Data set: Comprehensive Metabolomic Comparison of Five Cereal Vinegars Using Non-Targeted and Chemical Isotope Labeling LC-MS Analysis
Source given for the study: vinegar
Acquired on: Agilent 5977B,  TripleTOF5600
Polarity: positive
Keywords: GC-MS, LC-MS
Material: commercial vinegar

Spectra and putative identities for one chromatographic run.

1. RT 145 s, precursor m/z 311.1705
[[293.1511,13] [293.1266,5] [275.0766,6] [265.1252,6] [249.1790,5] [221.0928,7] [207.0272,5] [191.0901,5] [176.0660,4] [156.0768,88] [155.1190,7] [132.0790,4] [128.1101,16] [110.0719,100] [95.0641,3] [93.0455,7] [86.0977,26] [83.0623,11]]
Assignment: Ion C14H23N4O4+, likely [M+H]+ of C14H22N4O4; structure open. Class: Carboxylic acids and derivatives. (p = 0.96).
Annotated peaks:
- 221.0928 C11H13N2O3+
- 176.0660 C5H10N3O4+
- 156.0768 C6H10N3O2+
- 155.1190 C8H15N2O+
- 110.0719 C5H8N3+
- 93.0455 C5H5N2+
- 86.0977 C5H12N+

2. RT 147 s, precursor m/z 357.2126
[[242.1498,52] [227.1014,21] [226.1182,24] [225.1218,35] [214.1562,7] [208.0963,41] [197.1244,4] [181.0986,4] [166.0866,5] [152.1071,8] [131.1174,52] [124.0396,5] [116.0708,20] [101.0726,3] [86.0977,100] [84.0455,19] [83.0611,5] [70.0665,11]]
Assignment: Ion C16H29N4O5+, likely [M+H]+ of C16H28N4O5; structure open. (p = 0.92).
Structure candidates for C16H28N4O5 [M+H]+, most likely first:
- Ile-Gln-Pro, CCC(C)C(N)C(=O)NC(CCC(N)=O)C(=O)N1CCCC1C(=O)O: 29%
- Leu-Gln-Pro, CC(C)CC(N)C(=O)NC(CCC(N)=O)C(=O)N1CCCC1C(=O)O: 6%
- other: 65%
Annotated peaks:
- 242.1498 C11H20N3O3+
- 226.1182 C10H16N3O3+
- 214.1562 C10H20N3O2+
- 197.1244 C5H17N4O4+
- 166.0866 C9H12NO2+
- 152.1071 C9H14NO+
- 131.1174 C6H15N2O+
- 124.0396 C6H6NO2+
- 116.0708 C5H10NO2+
- 86.0977 C5H12N+
- 84.0455 C4H6NO+
- 83.0611 C4H7N2+

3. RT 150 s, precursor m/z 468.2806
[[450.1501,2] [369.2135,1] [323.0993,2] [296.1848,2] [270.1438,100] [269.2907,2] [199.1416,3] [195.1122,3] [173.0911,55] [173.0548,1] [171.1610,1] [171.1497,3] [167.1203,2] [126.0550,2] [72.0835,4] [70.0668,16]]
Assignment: Ion C22H38N5O6+, likely [M+H]+ of C22H37N5O6; structure open. Class: Polypeptides. (p = 0.99).
Structure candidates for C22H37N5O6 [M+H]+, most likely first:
- CC(C)C(N)C(=O)NC(C(=O)N1CCCC1C(=O)N1CCCC1C(=O)NCC(=O)O)C(C)C (in silico): 20%
- other: 80%
Annotated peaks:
- 270.1438 C12H20N3O4+

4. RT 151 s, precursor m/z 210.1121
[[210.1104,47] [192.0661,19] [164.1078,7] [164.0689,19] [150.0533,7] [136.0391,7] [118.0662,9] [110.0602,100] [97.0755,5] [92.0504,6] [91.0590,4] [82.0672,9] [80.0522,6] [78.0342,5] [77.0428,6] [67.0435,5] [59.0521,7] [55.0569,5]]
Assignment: Ion C11H16NO3+, likely [M+H]+ of C11H15NO3; structure open. (p = 0.98).
Annotated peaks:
- 164.1078 C10H14NO+
- 136.0391 C7H6NO2+
- 118.0662 C8H8N+
- 110.0602 C6H8NO+
- 92.0504 C6H6N+
- 78.0342 C5H4N+

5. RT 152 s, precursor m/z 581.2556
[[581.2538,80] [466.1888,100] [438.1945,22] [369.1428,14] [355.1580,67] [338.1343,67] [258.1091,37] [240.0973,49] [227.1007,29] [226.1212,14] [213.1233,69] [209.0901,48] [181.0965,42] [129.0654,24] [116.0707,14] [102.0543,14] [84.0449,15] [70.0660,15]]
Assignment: Ion C25H37N6O10+, likely [M+H]+ of C25H36N6O10; structure open. Class: Polypeptides. (p = 0.98).
Annotated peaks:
- 581.2538 C25H37N6O10+ precursor
- 466.1888 C24H26N4O6+•
- 438.1945 C16H30N4O10+•
- 338.1343 C15H20N3O6+
- 258.1091 C10H16N3O5+
- 213.1233 C10H17N2O3+
- 129.0654 C5H9N2O2+
- 116.0707 C5H10NO2+
- 102.0543 C4H8NO2+
- 84.0449 C4H6NO+
- 70.0660 C4H8N+

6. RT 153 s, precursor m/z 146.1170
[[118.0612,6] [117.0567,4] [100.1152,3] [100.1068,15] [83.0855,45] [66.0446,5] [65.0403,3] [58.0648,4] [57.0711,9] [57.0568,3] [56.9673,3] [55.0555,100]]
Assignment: Ion formula C7H16NO2+; adduct and structure open. (p = 1.00).
Annotated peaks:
- 83.0855 C6H11+
- 57.0711 C4H9+
- 55.0555 C4H7+

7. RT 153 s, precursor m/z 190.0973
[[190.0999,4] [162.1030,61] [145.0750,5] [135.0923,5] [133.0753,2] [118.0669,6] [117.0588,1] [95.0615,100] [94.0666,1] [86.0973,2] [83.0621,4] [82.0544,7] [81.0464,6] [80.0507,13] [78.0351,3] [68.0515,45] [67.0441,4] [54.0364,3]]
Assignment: Ion C10H12N3O+, likely [M+H]+ of C10H11N3O; structure open. (p = 0.99).
Structure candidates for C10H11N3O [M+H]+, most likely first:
- O=Cc1ccn(CCc2cnc[nH]2)c1 (in silico): 6%
- O=Cc1cccn1CCc1cnc[nH]1 (in silico): 5%
- other: 89%
Annotated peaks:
- 190.0999 C10H12N3O+ precursor
- 162.1030 C9H12N3+
- 135.0923 C8H11N2+
- 95.0615 C5H7N2+
- 80.0507 C5H6N+

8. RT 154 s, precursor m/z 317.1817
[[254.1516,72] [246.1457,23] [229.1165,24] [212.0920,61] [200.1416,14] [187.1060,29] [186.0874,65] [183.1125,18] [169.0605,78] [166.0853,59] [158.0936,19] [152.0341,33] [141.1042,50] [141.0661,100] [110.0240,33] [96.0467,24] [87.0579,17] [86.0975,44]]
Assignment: Ion C13H25N4O5+, likely [M+H]+ of C13H24N4O5; structure open. Class: Polypeptides. (p = 0.96).
Structure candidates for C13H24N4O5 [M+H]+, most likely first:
- Ala-Asn-Leu, CC(C)CC(NC(=O)C(CC(N)=O)NC(=O)C(C)N)C(=O)O: 14%
- Ala-Asn-Ile, CCC(C)C(NC(=O)C(CC(N)=O)NC(=O)C(C)N)C(=O)O: 7%
- other: 79%
Annotated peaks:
- 254.1516 C12H20N3O3+
- 246.1457 C10H20N3O4+
- 212.0920 C10H14NO4+
- 186.0874 C7H12N3O3+
- 183.1125 C9H15N2O2+
- 169.0605 C7H9N2O3+
- 166.0853 C7H10N4O+•
- 158.0936 C6H12N3O2+
- 152.0341 C7H6NO3+
- 141.0661 C6H9N2O2+
- 110.0240 C5H4NO2+
- 86.0975 C5H12N+

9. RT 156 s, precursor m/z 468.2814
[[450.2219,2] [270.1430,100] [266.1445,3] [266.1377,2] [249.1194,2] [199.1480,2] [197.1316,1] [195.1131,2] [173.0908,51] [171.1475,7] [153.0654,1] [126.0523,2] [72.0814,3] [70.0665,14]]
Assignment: Ion C22H38N5O6+, likely [M+H]+ of C22H37N5O6; structure open. Class: Polypeptides. (p = 0.99).
Structure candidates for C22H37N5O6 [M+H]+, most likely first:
- CC(C)C(N)C(=O)NC(C(=O)N1CCCC1C(=O)N1CCCC1C(=O)NCC(=O)O)C(C)C (in silico): 20%
- other: 80%
Annotated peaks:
- 270.1430 C7H20N5O6+

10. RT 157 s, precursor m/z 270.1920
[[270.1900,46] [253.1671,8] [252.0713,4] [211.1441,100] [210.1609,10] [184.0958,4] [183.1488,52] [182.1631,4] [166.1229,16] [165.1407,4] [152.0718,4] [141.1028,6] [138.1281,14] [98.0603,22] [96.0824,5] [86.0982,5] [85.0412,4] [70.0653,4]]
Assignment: Ion C12H24N5O2+, likely [M+H]+ of C12H23N5O2; structure open. Class: Carboxylic acids and derivatives. (p = 0.96).
Structure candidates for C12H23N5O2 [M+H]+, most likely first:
- cyclo(L-Leu-Arg), CC(C)CC1NC(=O)C(CCCNC(=N)N)NC1=O: 44%
- CCC(C)C1NC(=O)C(CCCNC(=N)N)NC1=O (in silico): 7%
- other: 49%
Annotated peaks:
- 270.1900 C12H24N5O2+ precursor
- 253.1671 C12H21N4O2+
- 211.1441 C11H19N2O2+
- 210.1609 C11H20N3O+
- 183.1488 C10H19N2O+
- 166.1229 C10H16NO+
- 152.0718 C8H10NO2+
- 141.1028 C7H13N2O+
- 138.1281 C9H16N+
- 98.0603 C5H8NO+
- 70.0653 C4H8N+

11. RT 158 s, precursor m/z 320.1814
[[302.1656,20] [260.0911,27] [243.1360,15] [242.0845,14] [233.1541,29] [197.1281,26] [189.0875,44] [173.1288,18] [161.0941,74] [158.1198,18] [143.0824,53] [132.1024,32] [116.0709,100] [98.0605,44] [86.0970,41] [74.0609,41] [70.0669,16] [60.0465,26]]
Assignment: Ion C13H26N3O6+, likely [M+H]+ of C13H25N3O6; structure open. Class: Carboxylic acids and derivatives. (p = 0.96).
Structure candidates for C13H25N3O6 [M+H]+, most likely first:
- Ser-Thr-Ile, CCC(C)C(NC(=O)C(NC(=O)C(N)CO)C(C)O)C(=O)O: 10%
- Ser-Thr-Leu, CC(C)CC(NC(=O)C(NC(=O)C(N)CO)C(C)O)C(=O)O: 10%
- other: 80%
Annotated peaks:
- 243.1360 C11H19N2O4+
- 197.1281 C10H17N2O2+
- 189.0875 C7H13N2O4+
- 173.1288 C8H17N2O2+
- 161.0941 C9H11N3+•
- 143.0824 C6H11N2O2+
- 132.1024 C6H14NO2+
- 116.0709 C5H10NO2+
- 98.0605 C5H8NO+
- 86.0970 C5H12N+
- 74.0609 C3H8NO+

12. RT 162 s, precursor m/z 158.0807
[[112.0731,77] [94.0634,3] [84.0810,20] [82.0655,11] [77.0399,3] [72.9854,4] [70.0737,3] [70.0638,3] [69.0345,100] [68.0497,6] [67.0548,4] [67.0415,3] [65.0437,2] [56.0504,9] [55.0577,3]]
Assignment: Ion formula C7H12NO3+; adduct and structure open. (p = 1.00).
Structure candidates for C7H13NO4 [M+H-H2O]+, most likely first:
- 2-aminoheptanedioic acid, NC(CCCCC(=O)O)C(=O)O: 23%
- other: 77%
Annotated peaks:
- 84.0810 C5H10N+
- 82.0655 C5H8N+
- 69.0345 C4H5O+
- 68.0497 C4H6N+
- 67.0548 C5H7+
- 56.0504 C3H6N+

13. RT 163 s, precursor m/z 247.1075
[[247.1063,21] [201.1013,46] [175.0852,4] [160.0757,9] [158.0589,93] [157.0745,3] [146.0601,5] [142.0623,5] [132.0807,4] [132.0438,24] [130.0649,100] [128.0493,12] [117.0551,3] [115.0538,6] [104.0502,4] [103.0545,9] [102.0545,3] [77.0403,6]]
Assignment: Ion C13H15N2O3+, likely [M+H]+ of C13H14N2O3; structure open. Class: Carboxylic acids and derivatives. (p = 0.94).
Structure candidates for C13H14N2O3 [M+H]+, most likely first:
- CC1NC(C(=O)O)CC12C(=O)Nc1ccccc12 (in silico): 10%
- CC1NC(C)C2(OC1=O)C(=O)Nc1ccccc12 (in silico): 3%
- other: 87%
Annotated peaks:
- 247.1063 C13H15N2O3+ precursor
- 201.1013 C12H13N2O+
- 160.0757 C10H10NO+
- 146.0601 C9H8NO+
- 132.0807 C9H10N+
- 132.0438 C8H6NO+
- 130.0649 C9H8N+
- 128.0493 C9H6N+
- 115.0538 C9H7+
- 104.0502 C7H6N+
- 103.0545 C8H7+

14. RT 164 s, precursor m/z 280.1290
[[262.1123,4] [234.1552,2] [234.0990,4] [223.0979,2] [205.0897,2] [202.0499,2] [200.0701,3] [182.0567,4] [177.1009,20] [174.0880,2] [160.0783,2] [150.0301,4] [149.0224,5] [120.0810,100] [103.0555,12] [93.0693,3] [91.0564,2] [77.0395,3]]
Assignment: Ion C13H18N3O4+, likely [M+H]+ of C13H17N3O4; structure open. (p = 0.98).
Structure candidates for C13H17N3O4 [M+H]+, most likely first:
- Gly-Phe-Gly, NCC(=O)NC(Cc1ccccc1)C(=O)NCC(=O)O: 26%
- other: 74%
Annotated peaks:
- 182.0567 C7H8N3O3+
- 120.0810 C8H10N+
- 103.0555 C8H7+

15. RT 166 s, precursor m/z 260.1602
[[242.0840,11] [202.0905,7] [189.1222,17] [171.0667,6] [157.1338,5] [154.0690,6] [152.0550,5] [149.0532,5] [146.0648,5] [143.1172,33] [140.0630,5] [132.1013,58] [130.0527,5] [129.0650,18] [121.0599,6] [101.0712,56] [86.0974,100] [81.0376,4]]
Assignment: Ion C11H22N3O4+, likely [M+H]+ of C11H21N3O4; structure open. Class: Polypeptides. (p = 0.94).
Structure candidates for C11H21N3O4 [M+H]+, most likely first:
- Ala-Gly-Leu, CC(C)CC(NC(=O)CNC(=O)C(C)N)C(=O)O: 45%
- Ala-Gly-Ile, CCC(C)C(NC(=O)CNC(=O)C(C)N)C(=O)O: 7%
- other: 48%
Annotated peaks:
- 171.0667 C8H11O4+
- 157.1338 C8H17N2O+
- 143.1172 C7H15N2O+
- 132.1013 C6H14NO2+
- 121.0599 C3H9N2O3+
- 101.0712 C4H9N2O+
- 86.0974 C5H12N+

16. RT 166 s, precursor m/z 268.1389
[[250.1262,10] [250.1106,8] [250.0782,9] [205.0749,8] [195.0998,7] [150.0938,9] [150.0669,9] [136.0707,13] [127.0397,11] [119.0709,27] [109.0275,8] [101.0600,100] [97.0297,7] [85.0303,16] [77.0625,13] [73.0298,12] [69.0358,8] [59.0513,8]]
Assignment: Ion C10H22NO7+, likely [M+NH4]+ of C10H18O7; structure open. (p = 0.94).
Annotated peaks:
- 127.0397 C6H7O3+
- 119.0709 C5H11O3+
- 109.0275 C6H5O2+
- 101.0600 C5H9O2+
- 97.0297 C5H5O2+

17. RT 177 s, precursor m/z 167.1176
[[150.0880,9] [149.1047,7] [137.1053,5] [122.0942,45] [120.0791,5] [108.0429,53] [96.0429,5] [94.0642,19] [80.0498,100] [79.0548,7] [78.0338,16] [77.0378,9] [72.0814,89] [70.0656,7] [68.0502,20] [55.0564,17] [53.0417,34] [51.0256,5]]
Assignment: Ion C9H15N2O+, likely [M+H]+ of C9H14N2O; structure open. (p = 0.99).
Annotated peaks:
- 94.0642 C6H8N+
- 80.0498 C5H6N+
- 79.0548 C6H7+
- 78.0338 C5H4N+
- 77.0378 C6H5+
- 72.0814 C4H10N+
- 70.0656 C4H8N+
- 68.0502 C4H6N+

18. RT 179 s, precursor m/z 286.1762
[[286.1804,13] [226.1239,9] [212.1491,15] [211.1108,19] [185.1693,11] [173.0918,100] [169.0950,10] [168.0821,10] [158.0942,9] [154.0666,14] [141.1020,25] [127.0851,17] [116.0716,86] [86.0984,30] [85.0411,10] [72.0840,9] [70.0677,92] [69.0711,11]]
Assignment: Ion C13H24N3O4+, likely [M+H]+ of C13H23N3O4; structure open. (p = 0.93).
Structure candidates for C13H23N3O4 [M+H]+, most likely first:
- CC(C)CC(N)C(=O)NCC(=O)N1CCCC1C(=O)O: 20%
- Ile-Gly-Pro, CCC(C)C(N)C(=O)NCC(=O)N1CCCC1C(=O)O: 16%
- Leu-Pro-Gly, CC(C)CC(N)C(=O)N1CCCC1C(=O)NCC(=O)O: 6%
- Ile-Pro-Gly, CCC(C)C(N)C(=O)N1CCCC1C(=O)NCC(=O)O: 5%
- other: 53%
Annotated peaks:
- 173.0918 C7H13N2O3+
- 168.0821 C12H10N+
- 154.0666 C11H8N+
- 141.1020 C7H13N2O+
- 116.0716 C5H10NO2+
- 69.0711 C5H9+

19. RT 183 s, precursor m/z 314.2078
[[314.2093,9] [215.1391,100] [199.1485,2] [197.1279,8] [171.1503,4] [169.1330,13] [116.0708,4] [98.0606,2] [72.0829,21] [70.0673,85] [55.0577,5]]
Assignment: Ion C15H28N3O4+, likely [M+H]+ of C15H27N3O4; structure open. (p = 0.99).
Structure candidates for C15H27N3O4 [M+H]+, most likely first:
- Val-Pro-Val, CC(C)C(N)C(=O)N1CCCC1C(=O)NC(C(=O)O)C(C)C: 22%
- Pro-Val-Val, CC(C)C(NC(=O)C(NC(=O)C1CCCN1)C(C)C)C(=O)O: 8%
- Val-Val-Pro, CC(C)C(N)C(=O)NC(C(=O)N1CCCC1C(=O)O)C(C)C: 6%
- other: 64%
Annotated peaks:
- 314.2093 C15H28N3O4+ precursor
- 215.1391 C10H19N2O3+
- 197.1279 C10H17N2O2+
- 169.1330 C9H17N2O+
- 116.0708 C5H10NO2+

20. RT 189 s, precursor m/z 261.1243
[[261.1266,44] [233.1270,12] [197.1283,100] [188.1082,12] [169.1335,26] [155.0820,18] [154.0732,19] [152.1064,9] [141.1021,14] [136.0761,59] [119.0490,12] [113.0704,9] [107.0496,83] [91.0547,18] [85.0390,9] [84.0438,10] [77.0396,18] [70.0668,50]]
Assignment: Level 3: C14H16N2O3 | [M+H]+ | cyclo(tyrosyl-prolyl) or isomer | O=C1NC(Cc2ccc(O)cc2)C(=O)N2CCCC12. Compound class: Organic acids and derivatives / Carboxylic acids and derivatives.
Annotated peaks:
- 261.1266 C14H17N2O3+ precursor
- 155.0820 C7H11N2O2+
- 154.0732 C7H10N2O2+•
- 152.1064 C9H14NO+
- 141.1021 C7H13N2O+
- 136.0761 C8H10NO+
- 119.0490 C8H7O+
- 113.0704 C5H9N2O+
- 107.0496 C7H7O+
- 91.0547 C7H7+
- 85.0390 C3H5N2O+
- 84.0438 C4H6NO+

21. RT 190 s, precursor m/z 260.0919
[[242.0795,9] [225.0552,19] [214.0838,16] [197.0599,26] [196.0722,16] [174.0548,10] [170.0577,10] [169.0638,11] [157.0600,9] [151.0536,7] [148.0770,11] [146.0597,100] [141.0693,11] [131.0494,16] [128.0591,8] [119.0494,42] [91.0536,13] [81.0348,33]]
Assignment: Ion C14H14NO4+, likely [M+H]+ of C14H13NO4; structure open. (p = 0.97).
Annotated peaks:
- 225.0552 C14H9O3+
- 197.0599 C13H9O2+
- 196.0722 C10H12O4+•
- 174.0548 C10H8NO2+
- 151.0536 C12H7+
- 148.0770 C9H10NO+
- 146.0597 C9H8NO+
- 141.0693 C11H9+
- 131.0494 C9H7O+
- 119.0494 C8H7O+
- 91.0536 C7H7+
- 81.0348 C5H5O+

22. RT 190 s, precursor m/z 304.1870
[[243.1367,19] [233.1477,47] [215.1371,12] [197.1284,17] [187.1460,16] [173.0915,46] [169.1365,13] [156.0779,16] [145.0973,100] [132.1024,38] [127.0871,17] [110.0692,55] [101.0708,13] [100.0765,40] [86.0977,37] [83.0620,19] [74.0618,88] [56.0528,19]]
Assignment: Ion C13H26N3O5+, likely [M+H]+ of C13H25N3O5; structure open. (p = 0.97).
Annotated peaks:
- 197.1284 C10H17N2O2+
- 173.0915 C7H13N2O3+
- 156.0779 C6H10N3O2+
- 145.0973 C6H13N2O2+
- 132.1024 C6H14NO2+
- 127.0871 C6H11N2O+
- 101.0708 C4H9N2O+
- 100.0765 C5H10NO+
- 86.0977 C5H12N+

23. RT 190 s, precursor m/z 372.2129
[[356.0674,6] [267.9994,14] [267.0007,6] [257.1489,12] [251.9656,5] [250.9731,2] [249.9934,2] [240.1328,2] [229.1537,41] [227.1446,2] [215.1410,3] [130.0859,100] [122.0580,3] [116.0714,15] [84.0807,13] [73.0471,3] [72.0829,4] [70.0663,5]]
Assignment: Ion C17H30N3O6+, likely [M+H]+ of C17H29N3O6; structure open. Class: Carboxylic acids and derivatives. (p = 0.95).
Annotated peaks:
- 257.1489 C12H21N2O4+
- 229.1537 C11H21N2O3+
- 130.0859 C6H12NO2+
- 116.0714 C5H10NO2+
- 84.0807 C5H10N+
- 70.0663 C4H8N+

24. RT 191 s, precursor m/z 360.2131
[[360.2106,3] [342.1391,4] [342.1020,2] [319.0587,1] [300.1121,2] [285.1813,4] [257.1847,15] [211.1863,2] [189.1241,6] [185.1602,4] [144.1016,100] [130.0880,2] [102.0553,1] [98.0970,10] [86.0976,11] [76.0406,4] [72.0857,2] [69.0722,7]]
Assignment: Ion C16H30N3O6+, likely [M+H]+ of C16H29N3O6; structure open. (p = 0.97).
Annotated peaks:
- 360.2106 C16H30N3O6+ precursor
- 285.1813 C14H25N2O4+
- 189.1241 C8H17N2O3+
- 144.1016 C7H14NO2+
- 98.0970 C6H12N+
- 86.0976 C5H12N+

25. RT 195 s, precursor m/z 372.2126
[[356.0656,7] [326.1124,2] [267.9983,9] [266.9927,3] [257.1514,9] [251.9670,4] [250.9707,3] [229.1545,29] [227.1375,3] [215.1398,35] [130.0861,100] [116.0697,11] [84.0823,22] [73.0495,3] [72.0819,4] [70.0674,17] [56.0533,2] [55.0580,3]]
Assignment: Ion C17H30N3O6+, likely [M+H]+ of C17H29N3O6; structure open. Class: Carboxylic acids and derivatives. (p = 0.95).
Annotated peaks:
- 257.1514 C12H21N2O4+
- 229.1545 C11H21N2O3+
- 215.1398 C10H19N2O3+
- 130.0861 C6H12NO2+
- 72.0819 C4H10N+

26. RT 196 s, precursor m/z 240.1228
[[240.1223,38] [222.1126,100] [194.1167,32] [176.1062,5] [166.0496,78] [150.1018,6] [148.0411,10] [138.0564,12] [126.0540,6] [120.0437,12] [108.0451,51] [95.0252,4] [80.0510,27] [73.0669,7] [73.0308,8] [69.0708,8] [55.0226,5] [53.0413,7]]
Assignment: Ion C12H18NO4+, likely [M+H]+ of C12H17NO4; structure open. (p = 0.98).
Structure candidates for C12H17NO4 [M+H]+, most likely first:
- 1-(5-carboxypentyl)pyrraline, O=Cc1ccc(CO)n1CCCCCC(=O)O: 22%
- CCC(C)C(C(=O)O)n1c(C=O)ccc1CO (in silico): 8%
- 2-[2-formyl-5-(hydroxymethyl)pyrrol-1-yl]hexanoic acid, CCCCC(C(=O)O)n1c(C=O)ccc1CO: 4%
- other: 66%
Annotated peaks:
- 240.1223 C12H18NO4+ precursor
- 222.1126 C12H16NO3+
- 194.1167 C11H16NO2+
- 176.1062 C11H14NO+
- 166.0496 C8H8NO3+
- 138.0564 C7H8NO2+
- 120.0437 C7H6NO+
- 108.0451 C6H6NO+
- 69.0708 C5H9+

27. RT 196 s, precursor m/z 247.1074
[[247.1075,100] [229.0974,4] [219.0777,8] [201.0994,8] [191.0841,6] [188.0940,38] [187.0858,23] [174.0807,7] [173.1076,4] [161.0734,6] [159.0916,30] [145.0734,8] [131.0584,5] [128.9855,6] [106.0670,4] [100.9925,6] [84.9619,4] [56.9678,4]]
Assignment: Ion C13H15N2O3+, likely [M+H]+ of C13H14N2O3; structure open. (p = 0.96).
Annotated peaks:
- 247.1075 C13H15N2O3+ precursor
- 229.0974 C13H13N2O2+
- 219.0777 C11H11N2O3+
- 188.0940 C11H12N2O+•
- 187.0858 C11H11N2O+
- 173.1076 C11H13N2+
- 159.0916 C10H11N2+

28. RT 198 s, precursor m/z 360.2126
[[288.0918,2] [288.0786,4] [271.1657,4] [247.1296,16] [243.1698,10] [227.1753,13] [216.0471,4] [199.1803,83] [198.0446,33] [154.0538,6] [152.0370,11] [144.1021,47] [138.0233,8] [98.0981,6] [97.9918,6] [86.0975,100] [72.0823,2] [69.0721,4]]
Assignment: Ion C16H30N3O6+, likely [M+H]+ of C16H29N3O6; structure open. (p = 0.95).
Annotated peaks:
- 247.1296 C10H19N2O5+
- 243.1698 C12H23N2O3+
- 227.1753 C12H23N2O2+
- 199.1803 C11H23N2O+
- 144.1021 C7H14NO2+
- 86.0975 C5H12N+

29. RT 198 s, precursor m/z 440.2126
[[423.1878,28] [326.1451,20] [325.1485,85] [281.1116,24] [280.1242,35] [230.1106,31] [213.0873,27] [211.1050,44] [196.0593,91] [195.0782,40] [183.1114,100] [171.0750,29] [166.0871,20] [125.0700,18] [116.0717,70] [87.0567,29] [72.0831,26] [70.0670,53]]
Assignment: Ion C19H30N5O7+, likely [M+H]+ of C19H29N5O7; structure open. (p = 0.95).
Structure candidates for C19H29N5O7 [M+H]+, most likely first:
- CC(C)C(NC(=O)C1CCC(=O)N1)C(=O)NC(CC(N)=O)C(=O)N1CCCC1C(=O)O (in silico): 10%
- other: 90%
Annotated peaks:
- 423.1878 C19H27N4O7+
- 326.1451 C13H20N5O5+
- 281.1116 C8H17N4O7+
- 280.1242 C8H18N5O6+
- 213.0873 C9H13N2O4+
- 211.1050 C5H15N4O5+
- 195.0782 C9H11N2O3+
- 183.1114 C7H13N5O+•
- 171.0750 C5H9N5O2+•
- 166.0871 C9H12NO2+
- 116.0717 C5H10NO2+
